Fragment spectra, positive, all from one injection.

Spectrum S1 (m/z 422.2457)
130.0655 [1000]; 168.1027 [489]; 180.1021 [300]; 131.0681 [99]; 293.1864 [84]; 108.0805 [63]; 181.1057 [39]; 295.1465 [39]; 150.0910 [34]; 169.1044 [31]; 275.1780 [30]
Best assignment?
C25H32N3O3+; most likely C25H31N3O3 as [M+H]+. No structure assigned. Retention 7.0 min.
Peak assignments: 293.1864: C16H25N2O3+ | 180.1021: C10H14NO2+ | 168.1027: C9H14NO2+ | 130.0655: C9H8N+ | 108.0805: C7H10N+

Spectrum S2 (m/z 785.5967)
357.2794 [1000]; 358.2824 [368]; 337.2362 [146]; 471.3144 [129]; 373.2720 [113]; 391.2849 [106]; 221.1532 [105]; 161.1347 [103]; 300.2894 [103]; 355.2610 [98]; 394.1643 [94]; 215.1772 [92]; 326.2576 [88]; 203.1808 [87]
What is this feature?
Ion formula C48H81O8+; adduct and structure open. Retention 8.2 min.
Peak assignments: 471.3144: C29H43O5+ | 391.2849: C24H39O4+ | 373.2720: C24H37O3+ | 357.2794: C24H37O2+ | 355.2610: C24H35O2+ | 337.2362: C20H33O4+ | 221.1532: C14H21O2+ | 203.1808: C15H23+ | 161.1347: C12H17+

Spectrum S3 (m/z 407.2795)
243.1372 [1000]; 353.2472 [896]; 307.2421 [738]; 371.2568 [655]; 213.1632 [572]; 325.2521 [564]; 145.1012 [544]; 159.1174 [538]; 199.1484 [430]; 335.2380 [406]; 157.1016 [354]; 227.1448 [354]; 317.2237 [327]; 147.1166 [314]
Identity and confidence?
Level 3: C24H38O5 | [M+H]+ | 3-alpha-7-beta-12-keto or isomer | CC(CCC(=O)O)C1CCC2C3C(O)CC4CC(O)CCC4(C)C3CC(=O)C12C. Retention 6.6 min.
Peak assignments: 371.2568: C24H35O3+ (loss of 2 H2O) | 353.2472: C24H33O2+ (loss of 3 H2O) | 335.2380: C24H31O+ (loss of H8O4) | 325.2521: C23H33O+ (loss of CH6O4) | 317.2237: C24H29+ (loss of H10O5) | 307.2421: C23H31+ | 213.1632: C16H21+ | 199.1484: C15H19+ | 159.1174: C12H15+ | 157.1016: C12H13+ | 147.1166: C11H15+ | 145.1012: C11H13+

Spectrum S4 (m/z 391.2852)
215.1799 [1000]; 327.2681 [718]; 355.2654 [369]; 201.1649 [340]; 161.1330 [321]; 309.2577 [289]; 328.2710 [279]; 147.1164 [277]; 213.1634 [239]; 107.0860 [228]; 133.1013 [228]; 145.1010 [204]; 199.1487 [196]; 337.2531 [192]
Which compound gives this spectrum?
Ion formula C24H39O4+; adduct and structure open. Another ion of the same compound would help confirm this. Retention 7.4 min.
Peak assignments: 355.2654: C24H35O2+ (loss of 2 H2O) | 337.2531: C24H33O+ (loss of 3 H2O) | 327.2681: C23H35O+ (loss of CH2O2 + H2O) | 309.2577: C23H33+ (loss of CH6O4) | 215.1799: C16H23+ | 213.1634: C16H21+ | 201.1649: C15H21+ | 199.1487: C15H19+ | 161.1330: C12H17+ | 147.1164: C11H15+ | 145.1010: C11H13+ | 133.1013: C10H13+ | 107.0860: C8H11+

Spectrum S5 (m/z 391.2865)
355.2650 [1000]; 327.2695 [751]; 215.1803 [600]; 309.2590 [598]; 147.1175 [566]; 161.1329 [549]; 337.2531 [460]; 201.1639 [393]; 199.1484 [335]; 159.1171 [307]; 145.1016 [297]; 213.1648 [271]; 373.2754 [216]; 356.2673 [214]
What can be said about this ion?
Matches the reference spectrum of 12-Ketolithocholic acid. Formula C24H38O4, ion [M+H]+, structure CC(CCC(=O)O)C1CCC2C3CCC4CC(O)CCC4(C)C3CC(=O)C12C. Retention 7.5 min.
Peak assignments: 373.2754: C24H37O3+ (loss of H2O) | 355.2650: C24H35O2+ (loss of 2 H2O) | 337.2531: C24H33O+ (loss of 3 H2O) | 327.2695: C23H35O+ (loss of CH2O2 + H2O) | 309.2590: C23H33+ (loss of CH6O4) | 215.1803: C16H23+ | 213.1648: C16H21+ | 201.1639: C15H21+ | 199.1484: C15H19+ | 161.1329: C12H17+ | 159.1171: C12H15+ | 147.1175: C11H15+ | 145.1016: C11H13+

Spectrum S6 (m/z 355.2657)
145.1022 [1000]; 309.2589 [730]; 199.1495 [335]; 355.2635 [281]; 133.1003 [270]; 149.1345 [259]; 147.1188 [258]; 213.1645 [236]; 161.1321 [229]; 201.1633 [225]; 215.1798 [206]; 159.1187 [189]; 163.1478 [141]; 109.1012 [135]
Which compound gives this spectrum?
Ion formula C24H35O2+; adduct and structure open. Retention 7.8 min.
Peak assignments: 355.2635: C24H35O2+ (precursor) | 309.2589: C23H33+ (loss of CH2O2) | 215.1798: C16H23+ | 213.1645: C16H21+ | 201.1633: C15H21+ | 199.1495: C15H19+ | 163.1478: C12H19+ | 161.1321: C12H17+ | 159.1187: C12H15+ | 149.1345: C11H17+ | 147.1188: C11H15+ | 145.1022: C11H13+ | 133.1003: C10H13+ | 109.1012: C8H13+

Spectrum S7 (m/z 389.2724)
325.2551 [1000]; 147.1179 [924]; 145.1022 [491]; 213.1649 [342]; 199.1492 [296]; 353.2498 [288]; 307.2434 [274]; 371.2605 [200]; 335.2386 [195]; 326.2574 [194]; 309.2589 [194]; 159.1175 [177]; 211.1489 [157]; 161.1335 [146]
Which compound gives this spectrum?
Ion formula C24H37O4+; adduct and structure open. Retention 7.9 min.
Peak assignments: 371.2605: C24H35O3+ (loss of H2O) | 353.2498: C24H33O2+ (loss of 2 H2O) | 335.2386: C24H31O+ (loss of 3 H2O) | 325.2551: C23H33O+ (loss of CH2O2 + H2O) | 309.2589: C23H33+ (loss of CH4O4) | 307.2434: C23H31+ (loss of CH6O4) | 213.1649: C16H21+ | 211.1489: C16H19+ | 199.1492: C15H19+ | 161.1335: C12H17+ | 159.1175: C12H15+ | 147.1179: C11H15+ | 145.1022: C11H13+

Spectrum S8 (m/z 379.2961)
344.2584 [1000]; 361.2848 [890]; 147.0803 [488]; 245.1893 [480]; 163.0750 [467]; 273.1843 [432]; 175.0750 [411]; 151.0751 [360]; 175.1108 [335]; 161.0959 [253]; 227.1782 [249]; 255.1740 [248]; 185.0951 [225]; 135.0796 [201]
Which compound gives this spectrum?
Best ion formula, uncertain: C22H39N2O3+. Retention 6.5 min.
Peak assignments: 361.2848: C22H37N2O2+ (loss of H2O) | 344.2584: C22H34NO2+ (loss of H2O + NH3) | 227.1782: C12H23N2O2+ | 185.0951: C13H13O+ | 175.1108: C12H15O+ | 175.0750: C11H11O2+ | 163.0750: C10H11O2+ | 161.0959: C11H13O+ | 151.0751: C9H11O2+ | 147.0803: C10H11O+ | 135.0796: C9H11O+

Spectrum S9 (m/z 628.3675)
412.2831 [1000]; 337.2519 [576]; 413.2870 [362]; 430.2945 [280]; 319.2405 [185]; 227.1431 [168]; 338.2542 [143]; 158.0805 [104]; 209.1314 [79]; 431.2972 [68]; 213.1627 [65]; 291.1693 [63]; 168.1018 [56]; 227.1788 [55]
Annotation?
C32H54NO11+; most likely C32H53NO11 as [M+H]+. No structure assigned. Likely class: Steroids and steroid derivatives. Retention 5.9 min.
Possible structures for C32H53NO11 [M+H]+ (probability): CC(CCC(=O)NCC(=O)O)C1CCC2C3C(O)CC4CC(OC5OC(CO)C(O)C(O)C5O)CCC4(C)C3CC(O)C12C (in silico) (0.18) | none of these (0.82)
Peak assignments: 430.2945: C26H40NO4+ | 337.2519: C24H33O+ | 319.2405: C24H31+ | 227.1788: C17H23+ | 227.1431: C16H19O+ | 213.1627: C16H21+ | 209.1314: C16H17+ | 168.1018: C9H14NO2+ | 158.0805: C7H12NO3+

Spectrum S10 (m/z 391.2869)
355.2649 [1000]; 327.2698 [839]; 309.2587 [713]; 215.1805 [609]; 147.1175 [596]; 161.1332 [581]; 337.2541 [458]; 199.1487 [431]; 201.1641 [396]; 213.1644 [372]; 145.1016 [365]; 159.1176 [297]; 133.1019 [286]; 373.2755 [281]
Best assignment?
[M+H]+, C24H38O4, CC(CCC(=O)O)C1CCC2C3CCC4CC(O)CCC4(C)C3CC(=O)C12C, 12-Ketolithocholic acid [level 2] Regioisomers cannot be ruled out by MS2. Retention 7.5 min.
Peak assignments: 373.2755: C24H37O3+ (loss of H2O) | 355.2649: C24H35O2+ (loss of 2 H2O) | 337.2541: C24H33O+ (loss of 3 H2O) | 327.2698: C23H35O+ (loss of CH2O2 + H2O) | 309.2587: C23H33+ (loss of CH6O4) | 215.1805: C16H23+ | 213.1644: C16H21+ | 201.1641: C15H21+ | 199.1487: C15H19+ | 161.1332: C12H17+ | 159.1176: C12H15+ | 147.1175: C11H15+ | 145.1016: C11H13+ | 133.1019: C10H13+

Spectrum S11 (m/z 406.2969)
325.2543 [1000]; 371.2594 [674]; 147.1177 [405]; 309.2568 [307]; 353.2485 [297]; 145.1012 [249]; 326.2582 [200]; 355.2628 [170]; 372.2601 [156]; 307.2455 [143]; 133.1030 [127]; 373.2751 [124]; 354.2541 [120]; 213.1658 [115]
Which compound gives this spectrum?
C24H40NO4+; most likely C24H36O4 as [M+NH4]+. No structure assigned. Likely class: Steroids and steroid derivatives. Retention 8.0 min.
Possible structures for C24H36O4 [M+NH4]+ (probability): 3,12-Diketocholanic acid, CC(CCC(=O)O)C1CCC2C3CCC4CC(=O)CCC4(C)C3CC(=O)C12C (0.45) | 3,7-Diketocholanic acid, CC(CCC(=O)O)C1CCC2C3C(=O)CC4CC(=O)CCC4(C)C3CCC12C (0.07) | none of these (0.48)
Peak assignments: 371.2594: C24H35O3+ (loss of H2O + NH3) | 353.2485: C24H33O2+ (loss of 2 H2O + NH3) | 325.2543: C23H33O+ (loss of CH7NO3) | 309.2568: C23H33+ (loss of CH7NO4) | 307.2455: C23H31+ (loss of CH9NO4) | 213.1658: C16H21+ | 147.1177: C11H15+ | 145.1012: C11H13+ | 133.1030: C10H13+

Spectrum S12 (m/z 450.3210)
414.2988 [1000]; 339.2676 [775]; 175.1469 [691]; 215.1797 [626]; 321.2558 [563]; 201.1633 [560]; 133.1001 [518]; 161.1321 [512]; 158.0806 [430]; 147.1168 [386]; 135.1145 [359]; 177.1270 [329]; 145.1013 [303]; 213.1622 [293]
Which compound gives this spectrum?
glycodeoxycholic acid, CC(CCC(=O)NCC(=O)O)C1CCC2C3CCC4CC(O)CCC4(C)C3CC(O)C12C or a close isomer (C26H43NO5, [M+H]+). Likely class: Steroids and steroid derivatives. Retention 6.5 min.
Peak assignments: 414.2988: C26H40NO3+ (loss of 2 H2O) | 339.2676: C24H35O+ | 321.2558: C24H33+ | 215.1797: C16H23+ | 213.1622: C16H21+ | 201.1633: C15H21+ | 177.1270: C12H17O+ | 175.1469: C13H19+ | 161.1321: C12H17+ | 158.0806: C7H12NO3+ | 147.1168: C11H15+ | 145.1013: C11H13+ | 133.1001: C10H13+

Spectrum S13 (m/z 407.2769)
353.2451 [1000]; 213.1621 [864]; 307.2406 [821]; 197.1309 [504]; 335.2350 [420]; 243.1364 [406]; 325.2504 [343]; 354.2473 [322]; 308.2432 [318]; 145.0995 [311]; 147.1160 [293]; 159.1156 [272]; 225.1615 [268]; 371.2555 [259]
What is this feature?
[M+H]+, C24H38O5, CC(CCC(=O)O)C1CCC2C3C(O)CC4CC(O)CCC4(C)C3CC(=O)C12C, 3-alpha-7-beta-12-keto [level 2]. Retention 5.8 min.
Peak assignments: 371.2555: C24H35O3+ (loss of 2 H2O) | 353.2451: C24H33O2+ (loss of 3 H2O) | 335.2350: C24H31O+ (loss of H8O4) | 325.2504: C23H33O+ (loss of CH6O4) | 307.2406: C23H31+ | 213.1621: C16H21+ | 197.1309: C15H17+ | 159.1156: C12H15+ | 147.1160: C11H15+

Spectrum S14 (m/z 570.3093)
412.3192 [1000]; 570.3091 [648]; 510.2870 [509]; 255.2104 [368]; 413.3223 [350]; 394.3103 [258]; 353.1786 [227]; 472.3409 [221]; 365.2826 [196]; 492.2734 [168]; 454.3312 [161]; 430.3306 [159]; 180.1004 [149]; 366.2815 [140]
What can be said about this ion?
C29H48NO8S+; most likely C29H47NO8S as [M+H]+. No structure assigned. Likely class: Steroids and steroid derivatives. Retention 6.0 min.
Peak assignments: 570.3091: C29H48NO8S+ (precursor) | 510.2870: C27H44NO6S+ (loss of C2H4O2) | 472.3409: C29H46NO4+ (loss of H2O4S) | 430.3306: C27H44NO3+ | 365.2826: C26H37O+ | 353.1786: C19H29O4S+ | 255.2104: C19H27+

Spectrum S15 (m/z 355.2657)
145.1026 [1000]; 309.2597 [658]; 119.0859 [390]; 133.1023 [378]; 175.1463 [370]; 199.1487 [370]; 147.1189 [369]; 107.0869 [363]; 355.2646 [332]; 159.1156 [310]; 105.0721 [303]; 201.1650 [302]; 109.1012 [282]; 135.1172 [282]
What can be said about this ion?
Ion formula C24H35O2+; adduct and structure open. Likely class: Steroids and steroid derivatives. Possibly formed in the source. Retention 7.8 min.
Peak assignments: 355.2646: C24H35O2+ (precursor) | 309.2597: C23H33+ (loss of CH2O2) | 201.1650: C15H21+ | 199.1487: C15H19+ | 159.1156: C12H15+ | 147.1189: C11H15+ | 145.1026: C11H13+ | 135.1172: C10H15+ | 133.1023: C10H13+ | 119.0859: C9H11+ | 109.1012: C8H13+ | 107.0869: C8H11+

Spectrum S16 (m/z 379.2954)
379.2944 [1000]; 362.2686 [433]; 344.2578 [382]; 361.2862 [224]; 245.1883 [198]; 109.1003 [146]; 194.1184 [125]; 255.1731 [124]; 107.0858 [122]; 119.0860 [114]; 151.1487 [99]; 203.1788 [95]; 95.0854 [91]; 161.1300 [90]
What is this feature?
Ion formula C22H39N2O3+; adduct and structure open. Retention 6.3 min.
Peak assignments: 379.2944: C22H39N2O3+ (precursor) | 362.2686: C22H36NO3+ (loss of NH3) | 361.2862: C22H37N2O2+ (loss of H2O) | 344.2578: C22H34NO2+ (loss of H2O + NH3) | 255.1731: C13H23N2O3+ | 203.1788: C15H23+ | 194.1184: C11H16NO2+ | 161.1300: C7H17N2O2+ | 151.1487: C11H19+ | 119.0860: C9H11+ | 109.1003: C8H13+ | 107.0858: C8H11+ | 95.0854: C7H11+

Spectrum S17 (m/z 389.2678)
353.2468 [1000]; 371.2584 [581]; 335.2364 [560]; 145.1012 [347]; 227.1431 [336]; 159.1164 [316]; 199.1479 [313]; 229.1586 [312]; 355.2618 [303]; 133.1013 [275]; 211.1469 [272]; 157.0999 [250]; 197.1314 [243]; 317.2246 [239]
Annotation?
Ion formula C24H37O4+; adduct and structure open. Retention 6.1 min.
Peak assignments: 371.2584: C24H35O3+ (loss of H2O) | 353.2468: C24H33O2+ (loss of 2 H2O) | 335.2364: C24H31O+ (loss of 3 H2O) | 317.2246: C24H29+ (loss of H8O4) | 229.1586: C16H21O+ | 227.1431: C16H19O+ | 211.1469: C16H19+ | 199.1479: C15H19+ | 197.1314: C15H17+ | 159.1164: C12H15+ | 157.0999: C12H13+ | 145.1012: C11H13+ | 133.1013: C10H13+

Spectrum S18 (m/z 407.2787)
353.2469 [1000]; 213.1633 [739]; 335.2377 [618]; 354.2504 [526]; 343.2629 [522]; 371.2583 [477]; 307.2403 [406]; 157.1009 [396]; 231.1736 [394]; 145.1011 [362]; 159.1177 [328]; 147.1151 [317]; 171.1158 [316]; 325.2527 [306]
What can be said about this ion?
[M+H]+, C24H38O5, CC(CCC(=O)O)C1CCC2C3C(O)CC4CC(O)CCC4(C)C3CC(=O)C12C, 3-alpha-7-beta-12-keto [level 2]. Retention 5.5 min.
Peak assignments: 371.2583: C24H35O3+ (loss of 2 H2O) | 353.2469: C24H33O2+ (loss of 3 H2O) | 343.2629: C23H35O2+ (loss of CH2O2 + H2O) | 335.2377: C24H31O+ (loss of H8O4) | 325.2527: C23H33O+ (loss of CH6O4) | 307.2403: C23H31+ | 231.1736: C16H23O+ | 213.1633: C16H21+ | 171.1158: C13H15+ | 159.1177: C12H15+ | 157.1009: C12H13+ | 145.1011: C11H13+

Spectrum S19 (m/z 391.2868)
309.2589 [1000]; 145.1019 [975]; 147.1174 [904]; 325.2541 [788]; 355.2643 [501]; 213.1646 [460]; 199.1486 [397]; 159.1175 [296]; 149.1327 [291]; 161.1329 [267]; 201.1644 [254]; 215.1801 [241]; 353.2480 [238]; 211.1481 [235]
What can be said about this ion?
C24H38O4, [M+H]+: 12-Ketolithocholic acid or an isomer (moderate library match). CC(CCC(=O)O)C1CCC2C3CCC4CC(O)CCC4(C)C3CC(=O)C12C. Retention 8.0 min.
Peak assignments: 355.2643: C24H35O2+ (loss of 2 H2O) | 309.2589: C23H33+ (loss of CH6O4) | 215.1801: C16H23+ | 213.1646: C16H21+ | 201.1644: C15H21+ | 199.1486: C15H19+ | 161.1329: C12H17+ | 159.1175: C12H15+ | 149.1327: C11H17+ | 147.1174: C11H15+ | 145.1019: C11H13+

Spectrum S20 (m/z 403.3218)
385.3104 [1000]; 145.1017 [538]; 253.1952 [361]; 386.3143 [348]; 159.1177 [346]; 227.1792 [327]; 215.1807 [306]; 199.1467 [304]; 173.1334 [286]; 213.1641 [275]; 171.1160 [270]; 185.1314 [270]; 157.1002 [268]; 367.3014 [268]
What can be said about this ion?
Ion formula C26H43O3+; adduct and structure open. Likely class: Steroids and steroid derivatives. Retention 6.9 min.
Peak assignments: 385.3104: C26H41O2+ (loss of H2O) | 367.3014: C26H39O+ (loss of 2 H2O) | 227.1792: C17H23+ | 215.1807: C16H23+ | 213.1641: C16H21+ | 199.1467: C15H19+ | 185.1314: C14H17+ | 173.1334: C13H17+ | 171.1160: C13H15+ | 159.1177: C12H15+ | 157.1002: C12H13+ | 145.1017: C11H13+

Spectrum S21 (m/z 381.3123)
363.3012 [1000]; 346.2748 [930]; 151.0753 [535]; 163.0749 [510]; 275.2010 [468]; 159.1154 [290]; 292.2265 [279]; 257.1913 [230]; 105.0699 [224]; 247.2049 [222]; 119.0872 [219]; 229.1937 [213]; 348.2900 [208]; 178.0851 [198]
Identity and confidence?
Best ion formula, uncertain: C22H41N2O3+. Retention 6.9 min.
Peak assignments: 363.3012: C22H39N2O2+ (loss of H2O) | 346.2748: C22H36NO2+ (loss of H2O + NH3) | 292.2265: C18H30NO2+ (loss of C4H11NO) | 229.1937: C12H25N2O2+ | 178.0851: C10H12NO2+ | 163.0749: C10H11O2+ | 159.1154: C12H15+ | 151.0753: C9H11O2+ | 119.0872: C9H11+ | 105.0699: C8H9+

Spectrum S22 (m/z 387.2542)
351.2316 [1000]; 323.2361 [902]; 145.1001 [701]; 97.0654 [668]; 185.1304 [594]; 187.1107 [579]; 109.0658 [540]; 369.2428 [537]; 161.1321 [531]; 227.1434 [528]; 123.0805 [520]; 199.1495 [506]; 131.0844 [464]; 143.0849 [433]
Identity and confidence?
C24H35O4+; most likely C24H34O4 as [M+H]+. No structure assigned. Retention 7.3 min.
Peak assignments: 369.2428: C24H33O3+ (loss of H2O) | 351.2316: C24H31O2+ (loss of 2 H2O) | 323.2361: C23H31O+ (loss of CH2O2 + H2O) | 227.1434: C16H19O+ | 199.1495: C15H19+ | 187.1107: C13H15O+ | 161.1321: C12H17+ | 145.1001: C11H13+ | 143.0849: C11H11+ | 131.0844: C10H11+ | 123.0805: C8H11O+ | 109.0658: C7H9O+ | 97.0654: C6H9O+

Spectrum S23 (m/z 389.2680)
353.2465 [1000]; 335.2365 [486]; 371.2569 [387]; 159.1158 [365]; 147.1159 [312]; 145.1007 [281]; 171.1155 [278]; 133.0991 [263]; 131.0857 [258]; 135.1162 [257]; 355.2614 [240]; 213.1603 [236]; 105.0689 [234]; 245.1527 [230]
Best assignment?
Ion formula C24H37O4+; adduct and structure open. Retention 6.2 min.
Peak assignments: 371.2569: C24H35O3+ (loss of H2O) | 353.2465: C24H33O2+ (loss of 2 H2O) | 335.2365: C24H31O+ (loss of 3 H2O) | 245.1527: C16H21O2+ | 171.1155: C13H15+ | 159.1158: C12H15+ | 147.1159: C11H15+ | 145.1007: C11H13+ | 135.1162: C10H15+ | 131.0857: C10H11+ | 105.0689: C8H9+

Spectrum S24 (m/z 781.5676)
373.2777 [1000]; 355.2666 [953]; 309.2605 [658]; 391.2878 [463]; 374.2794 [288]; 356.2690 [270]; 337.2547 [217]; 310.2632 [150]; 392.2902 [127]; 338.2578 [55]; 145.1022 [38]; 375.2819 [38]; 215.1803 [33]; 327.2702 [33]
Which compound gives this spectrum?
Ion formula C48H77O8+; adduct and structure open. Retention 7.8 min.
Peak assignments: 391.2878: C24H39O4+ | 373.2777: C24H37O3+ | 355.2666: C24H35O2+ | 337.2547: C24H33O+ | 309.2605: C23H33+

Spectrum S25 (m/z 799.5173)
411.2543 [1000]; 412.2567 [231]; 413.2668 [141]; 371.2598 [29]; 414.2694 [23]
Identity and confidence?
Ion formula C48H72NaO8+; adduct and structure open. Retention 7.9 min.

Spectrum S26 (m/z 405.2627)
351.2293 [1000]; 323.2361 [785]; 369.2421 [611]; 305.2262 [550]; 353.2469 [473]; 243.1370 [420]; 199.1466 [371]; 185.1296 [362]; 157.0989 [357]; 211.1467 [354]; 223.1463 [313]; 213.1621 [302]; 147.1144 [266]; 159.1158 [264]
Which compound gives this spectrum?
C24H36O5, [M+H]+: 3a-7,12-diketo-cholanic-acid or an isomer (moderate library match). CC12C(=O)CC3C(C(=O)CC4CC(O)CCC43C)C1CCC2C(C)CCC(=O)O. Retention 6.2 min.
Peak assignments: 369.2421: C24H33O3+ (loss of 2 H2O) | 351.2293: C24H31O2+ (loss of 3 H2O) | 323.2361: C23H31O+ (loss of CH6O4) | 305.2262: C23H29+ | 243.1370: C16H19O2+ | 211.1467: C16H19+ | 199.1466: C15H19+ | 159.1158: C12H15+

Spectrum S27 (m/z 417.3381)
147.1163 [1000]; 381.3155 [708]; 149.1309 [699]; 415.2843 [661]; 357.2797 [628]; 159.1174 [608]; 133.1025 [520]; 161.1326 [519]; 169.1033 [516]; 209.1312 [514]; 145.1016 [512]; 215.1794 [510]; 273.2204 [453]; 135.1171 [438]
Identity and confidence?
Ion formula C27H45O3+; adduct and structure open. Retention 7.7 min.
Possible structures (probability): Calcitriol, C=C1C(=CC=C2CCCC3(C)C2CCC3C(C)CCCC(C)(C)O)CC(O)CC1O as [M+H]+ (0.19) | 3alpha,7alpha,12alpha-trihydroxy-5beta-cholestan-26-al, CC(C=O)CCCC(C)C1CCC2C3C(O)CC4CC(O)CCC4(C)C3CC(O)C12C as [M+H-H2O]+ (0.10) | CC(C)C(=O)CCC(C)C1CCC2C3C(O)CC4CC(O)CCC4(C)C3CC(O)C12C as [M+H-H2O]+ (0.05) | 3alpha,12alpha,25-Trihydroxy-5beta-cholestan-7-one, CC(CCCC(C)(C)O)C1CCC2C3C(=O)CC4CC(O)CCC4(C)C3CC(O)C12C as [M+H-H2O]+ (0.05) | Secalciferol, C=C1CCC(O)CC1=CC=C1CCCC2(C)C1CCC2C(C)CCC(O)C(C)(C)O as [M+H]+ (0.03) | none of these (0.58)
Peak assignments: 381.3155: C27H41O+ (loss of 2 H2O) | 357.2797: C24H37O2+ (loss of C3H8O) | 273.2204: C19H29O+ | 215.1794: C16H23+ | 209.1312: C16H17+ | 169.1033: C13H13+ | 161.1326: C12H17+ | 159.1174: C12H15+ | 147.1163: C11H15+ | 145.1016: C11H13+ | 135.1171: C10H15+ | 133.1025: C10H13+

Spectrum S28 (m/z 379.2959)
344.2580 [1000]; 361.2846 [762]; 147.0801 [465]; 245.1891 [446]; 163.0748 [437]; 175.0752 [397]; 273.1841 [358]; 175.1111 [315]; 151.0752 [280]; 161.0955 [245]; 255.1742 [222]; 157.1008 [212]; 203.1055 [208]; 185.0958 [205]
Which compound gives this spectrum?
Best ion formula, uncertain: C22H39N2O3+. Retention 6.4 min.
Peak assignments: 361.2846: C22H37N2O2+ (loss of H2O) | 344.2580: C22H34NO2+ (loss of H2O + NH3) | 203.1055: C13H15O2+ | 185.0958: C13H13O+ | 175.1111: C12H15O+ | 175.0752: C11H11O2+ | 163.0748: C10H11O2+ | 161.0955: C11H13O+ | 157.1008: C12H13+ | 151.0752: C9H11O2+ | 147.0801: C10H11O+

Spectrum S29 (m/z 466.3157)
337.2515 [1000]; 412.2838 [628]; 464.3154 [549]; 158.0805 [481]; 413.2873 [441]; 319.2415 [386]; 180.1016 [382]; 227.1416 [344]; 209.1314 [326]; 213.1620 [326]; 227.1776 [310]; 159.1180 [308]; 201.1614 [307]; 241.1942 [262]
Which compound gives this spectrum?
glycocholic acid, CC(CCC(=O)NCC(=O)O)C1CCC2C3C(O)CC4CC(O)CCC4(C)C3CC(O)C12C or a close isomer (C26H43NO6, [M+H]+). Likely class: Steroids and steroid derivatives. Retention 6.5 min.
Possible structures for C26H43NO6 [M+H]+ (probability): glycocholic acid, CC(CCC(=O)NCC(=O)O)C1CCC2C3C(O)CC4CC(O)CCC4(C)C3CC(O)C12C (0.28) | CC(CCC(=O)NCC(=O)O)C1CCC2C3(O)CCC4CC(O)CCC4(C)C3CC(O)C12C (0.10) | CC(CCC(=O)NCC(=O)O)C1CCC2C3CC(O)C4CC(O)CCC4(C)C3CC(O)C12C (0.06) | glycohyocholic acid, CC(CCC(=O)NCC(=O)O)C1CCC2C3C(O)C(O)C4CC(O)CCC4(C)C3CCC12C (0.06) | none of these (0.50)
Peak assignments: 413.2873: C23H41O6+ (loss of C3H3N) | 412.2838: C26H38NO3+ (loss of 3 H2O) | 337.2515: C24H33O+ | 319.2415: C24H31+ | 241.1942: C18H25+ | 227.1776: C17H23+ | 227.1416: C16H19O+ | 213.1620: C16H21+ | 209.1314: C16H17+ | 180.1016: C10H14NO2+ | 159.1180: C12H15+ | 158.0805: C7H12NO3+

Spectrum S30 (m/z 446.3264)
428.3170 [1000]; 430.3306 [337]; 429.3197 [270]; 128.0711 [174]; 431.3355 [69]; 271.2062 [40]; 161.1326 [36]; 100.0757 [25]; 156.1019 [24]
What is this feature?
Ion formula C27H44NO4+; adduct and structure open. Retention 5.7 min.
Peak assignments: 428.3170: C27H42NO3+ (loss of H2O) | 271.2062: C19H27O+ | 128.0711: C6H10NO2+

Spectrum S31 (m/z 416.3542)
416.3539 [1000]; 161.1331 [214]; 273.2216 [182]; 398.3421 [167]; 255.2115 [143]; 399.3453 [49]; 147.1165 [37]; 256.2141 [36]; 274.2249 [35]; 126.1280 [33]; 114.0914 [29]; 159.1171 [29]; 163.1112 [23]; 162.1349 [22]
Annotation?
[M+H]+ of C27H45NO2. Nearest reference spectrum Tomatidine, CC1CCC2(NC1)OC1CC3C4CCC5CC(O)CCC5(C)C4CCC3(C)C1C2C; the fit is partial, so an isomer is as likely. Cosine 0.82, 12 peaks. Retention 6.8 min.
Peak assignments: 416.3539: C27H46NO2+ (precursor) | 398.3421: C27H44NO+ (loss of H2O) | 273.2216: C19H29O+ | 255.2115: C19H27+ | 161.1331: C12H17+ | 159.1171: C12H15+ | 147.1165: C11H15+ | 126.1280: C8H16N+ | 114.0914: C6H12NO+

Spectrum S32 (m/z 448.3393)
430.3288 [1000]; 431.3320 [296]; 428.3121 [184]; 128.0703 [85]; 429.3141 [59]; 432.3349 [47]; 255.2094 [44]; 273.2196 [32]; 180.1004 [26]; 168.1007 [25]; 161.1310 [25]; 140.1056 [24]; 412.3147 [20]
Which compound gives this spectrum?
Ion formula C27H46NO4+; adduct and structure open. Retention 5.8 min.
Peak assignments: 430.3288: C27H44NO3+ (loss of H2O) | 255.2094: C19H27+ | 128.0703: C6H10NO2+

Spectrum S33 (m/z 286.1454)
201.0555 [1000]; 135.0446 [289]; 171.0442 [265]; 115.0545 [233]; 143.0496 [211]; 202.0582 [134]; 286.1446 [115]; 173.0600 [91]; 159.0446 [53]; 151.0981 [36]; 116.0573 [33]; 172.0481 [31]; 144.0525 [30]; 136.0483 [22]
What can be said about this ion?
Level 2: Piperine | C17H19NO3 | [M+H]+ | O=C(C=CC=Cc1ccc2c(c1)OCO2)N1CCCCC1. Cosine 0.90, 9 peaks. Retention 7.6 min.
Peak assignments: 286.1446: C17H20NO3+ (precursor) | 201.0555: C12H9O3+ (loss of C5H11N) | 173.0600: C11H9O2+ | 171.0442: C11H7O2+ | 159.0446: C10H7O2+ | 143.0496: C10H7O+ | 135.0446: C8H7O2+ | 115.0545: C9H7+

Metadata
Organisms in the study include: Homo sapiens, Rattus norvegicus
MS platform: maXis
Preparation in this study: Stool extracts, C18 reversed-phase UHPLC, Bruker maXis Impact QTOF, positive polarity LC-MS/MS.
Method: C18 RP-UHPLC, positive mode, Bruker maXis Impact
Material: stool
Data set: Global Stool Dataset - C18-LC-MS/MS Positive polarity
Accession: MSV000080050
